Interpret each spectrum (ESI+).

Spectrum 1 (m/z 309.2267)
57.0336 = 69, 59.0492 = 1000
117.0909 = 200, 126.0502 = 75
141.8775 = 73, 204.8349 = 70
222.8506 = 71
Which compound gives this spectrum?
Ion C15H33O6+, likely [M+H]+ of C15H32O6; structure open. Class: Organooxygen compounds. Confidence 0.98. RT 5.0 min.
Peak formulas, by exact mass: 57.0336 C3H5O+; 59.0492 C3H7O+; 117.0909 C6H13O2+
Possible structures for C15H32O6 [M+H]+ (probability): PPG (5), CC(O)COC(C)COC(C)COC(C)COC(C)CO: 0.28; CC(O)COCC(C)OC(C)COCC(C)OC(C)CO: 0.08; CC(O)COC(C)COCC(C)OCC(C)OCC(C)O: 0.04; OCCCOCCCOCCCOCCCOCCCO: 0.03; not listed: 0.57

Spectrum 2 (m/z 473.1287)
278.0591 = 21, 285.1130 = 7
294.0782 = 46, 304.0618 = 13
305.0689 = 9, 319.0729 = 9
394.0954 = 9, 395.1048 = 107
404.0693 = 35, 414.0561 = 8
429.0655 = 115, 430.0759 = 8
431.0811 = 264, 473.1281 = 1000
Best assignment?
Neutral formula C27H22Cl2N4 ([M+H]+); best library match Clofazimine, SMILES CC(C)N=c1cc2n(-c3ccc(Cl)cc3)c3ccccc3nc-2cc1Nc1ccc(Cl)cc1. A positional isomer or stereoisomer could give the same spectrum. Compound class: Organoheterocyclic compounds / Diazanaphthalenes. RT 6.4 min.
Peak formulas, by exact mass: 285.1130 C18H13N4+; 294.0782 C17H13ClN3+; 304.0618 C18H11ClN3+; 319.0729 C18H12ClN4+; 404.0693 C23H16Cl2N3+; 429.0655 C24H15Cl2N4+; 431.0811 C24H17Cl2N4+; 473.1281 C27H23Cl2N4+ precursor

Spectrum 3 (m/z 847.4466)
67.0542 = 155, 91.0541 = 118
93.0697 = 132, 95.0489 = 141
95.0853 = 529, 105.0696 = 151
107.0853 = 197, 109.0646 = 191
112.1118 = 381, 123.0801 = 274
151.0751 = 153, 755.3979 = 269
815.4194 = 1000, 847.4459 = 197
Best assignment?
[M+H]+, C46H62N4O11, COC1C=COC2(C)Oc3c(C)c(O)c4c(O)c(c5c(c4c3C2=O)=NC2(CCN(CC(C)C)CC2)N=5)NC(=O)C(C)=CC=CC(C)C(O)C(C)C(O)C(C)C(OC(C)=O)C1C, Rifabutin (Mycobutin) [level 2] No standard was run, so an isomer is possible. Class: Macrolactams. RT 5.8 min.
Peak formulas, by exact mass: 67.0542 C5H7+; 91.0541 C7H7+; 93.0697 C7H9+; 95.0489 C6H7O+; 95.0853 C7H11+; 105.0696 C8H9+; 107.0853 C8H11+; 109.0646 C7H9O+; 112.1118 C7H14N+; 123.0801 C8H11O+; 151.0751 C9H11O2+; 755.3979 C43H55N4O8+; 815.4194 C45H59N4O10+; 847.4459 C46H63N4O11+ precursor

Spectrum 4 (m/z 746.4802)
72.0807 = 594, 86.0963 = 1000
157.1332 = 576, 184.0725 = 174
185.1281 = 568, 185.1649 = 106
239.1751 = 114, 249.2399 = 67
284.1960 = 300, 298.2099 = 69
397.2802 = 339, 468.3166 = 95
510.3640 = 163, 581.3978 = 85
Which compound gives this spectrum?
Ion C38H64N7O8+, likely [M+H]+ of C38H63N7O8; structure open. Class: Polypeptides. Confidence 0.99. RT 5.2 min.
Peak formulas, by exact mass: 72.0807 C4H10N+; 86.0963 C5H12N+; 157.1332 C8H17N2O+; 184.0725 C9H12O4+•; 185.1281 C9H17N2O2+; 185.1649 C10H21N2O+; 239.1751 C13H23N2O2+; 249.2399 C10H29N6O+; 284.1960 C14H26N3O3+; 468.3166 C23H42N5O5+; 510.3640 C26H48N5O5+

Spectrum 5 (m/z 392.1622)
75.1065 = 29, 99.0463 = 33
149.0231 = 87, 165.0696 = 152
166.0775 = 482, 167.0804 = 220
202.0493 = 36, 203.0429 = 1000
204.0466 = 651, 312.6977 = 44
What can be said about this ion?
Not annotated. RT 5.4 min.

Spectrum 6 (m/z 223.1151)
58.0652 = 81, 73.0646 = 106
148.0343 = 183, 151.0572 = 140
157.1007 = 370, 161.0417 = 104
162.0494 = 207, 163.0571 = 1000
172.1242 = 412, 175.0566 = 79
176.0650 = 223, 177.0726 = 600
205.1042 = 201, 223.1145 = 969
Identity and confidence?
Ion C13H19OS+, likely [M+H]+ of C13H18OS; structure open. Confidence 0.91. RT 5.8 min.
Peak formulas, by exact mass: 73.0646 C4H9O+; 148.0343 C9H8S+•; 151.0572 C9H11S+; 157.1007 C12H13+; 161.0417 C10H9S+; 162.0494 C10H10S+•; 163.0571 C10H11S+; 172.1242 C13H16+•; 175.0566 C11H11S+; 176.0650 C11H12S+•; 177.0726 C11H13S+; 205.1042 C13H17S+; 223.1145 C13H19OS+ precursor

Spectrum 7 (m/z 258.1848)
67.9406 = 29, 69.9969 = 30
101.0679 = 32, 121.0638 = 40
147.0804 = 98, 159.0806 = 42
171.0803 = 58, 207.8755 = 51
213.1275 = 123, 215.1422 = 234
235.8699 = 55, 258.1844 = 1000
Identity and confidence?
The ion is C17H24NO+. Class: Morphinans. Confidence 1.00. RT 4.8 min.
Peak formulas, by exact mass: 121.0638 C8H9O+; 147.0804 C10H11O+; 159.0806 C11H11O+; 171.0803 C12H11O+; 213.1275 C15H17O+; 215.1422 C15H19O+; 258.1844 C17H24NO+ precursor

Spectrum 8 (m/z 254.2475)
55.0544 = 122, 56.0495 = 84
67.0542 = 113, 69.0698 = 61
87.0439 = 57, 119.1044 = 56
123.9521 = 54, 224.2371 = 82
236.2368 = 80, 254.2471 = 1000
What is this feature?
The ion is C16H32NO+. Confidence 1.00. RT 6.2 min.
Peak formulas, by exact mass: 55.0544 C4H7+; 56.0495 C3H6N+; 67.0542 C5H7+; 69.0698 C5H9+; 224.2371 C15H30N+; 236.2368 C16H30N+; 254.2471 C16H32NO+ precursor

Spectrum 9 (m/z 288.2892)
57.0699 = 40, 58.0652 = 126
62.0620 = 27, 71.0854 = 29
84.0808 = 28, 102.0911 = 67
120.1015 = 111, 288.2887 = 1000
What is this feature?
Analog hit: Lauryldiethanolamine | CCCCCCCCCCCCN(CCO)CCO | [M+H]+ | delta +14.0157 | +CH2. That gives C17H37NO2 ([M+H]+). The formula is firmer than the structure. RT 6.0 min.
Peak formulas, by exact mass: 57.0699 C4H9+; 58.0652 C3H8N+; 71.0854 C5H11+; 84.0808 C5H10N+; 102.0911 C5H12NO+; 120.1015 C5H14NO2+; 288.2887 C17H38NO2+ precursor

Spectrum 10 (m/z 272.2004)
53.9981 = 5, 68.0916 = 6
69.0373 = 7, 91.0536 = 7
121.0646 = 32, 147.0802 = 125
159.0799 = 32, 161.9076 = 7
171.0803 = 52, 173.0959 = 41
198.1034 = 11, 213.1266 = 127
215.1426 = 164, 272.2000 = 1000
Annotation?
Level 2: Dextromethorphan | C18H25NO | [M+H]+ | COc1ccc2c(c1)C13CCCCC1C(C2)N(C)CC3. RT 4.8 min.
Peak formulas, by exact mass: 121.0646 C8H9O+ methoxybenzyl; 147.0802 C10H11O+; 159.0799 C11H11O+; 171.0803 C12H11O+; 173.0959 C12H13O+; 213.1266 C15H17O+; 215.1426 C15H19O+; 272.2000 C18H26NO+ precursor

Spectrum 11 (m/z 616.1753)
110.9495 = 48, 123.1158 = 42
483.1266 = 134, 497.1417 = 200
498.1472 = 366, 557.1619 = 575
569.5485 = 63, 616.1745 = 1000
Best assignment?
Unknown. RT 6.1 min.

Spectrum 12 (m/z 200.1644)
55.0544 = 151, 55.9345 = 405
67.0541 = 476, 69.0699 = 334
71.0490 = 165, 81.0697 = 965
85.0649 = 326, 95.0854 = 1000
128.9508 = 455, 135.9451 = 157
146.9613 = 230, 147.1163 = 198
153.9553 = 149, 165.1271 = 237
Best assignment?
The ion is C11H22NO2+. Confidence 0.98. RT 5.1 min.
Peak formulas, by exact mass: 55.0544 C4H7+; 67.0541 C5H7+; 69.0699 C5H9+; 71.0490 C4H7O+; 81.0697 C6H9+; 85.0649 C5H9O+; 95.0854 C7H11+; 147.1163 C11H15+; 165.1271 C11H17O+

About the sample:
Organism or sample type: Homo sapiens
Acquired on: Q Exactive
Treatment: before Trikafta
Clinical group: cystic fibrosis
Dataset: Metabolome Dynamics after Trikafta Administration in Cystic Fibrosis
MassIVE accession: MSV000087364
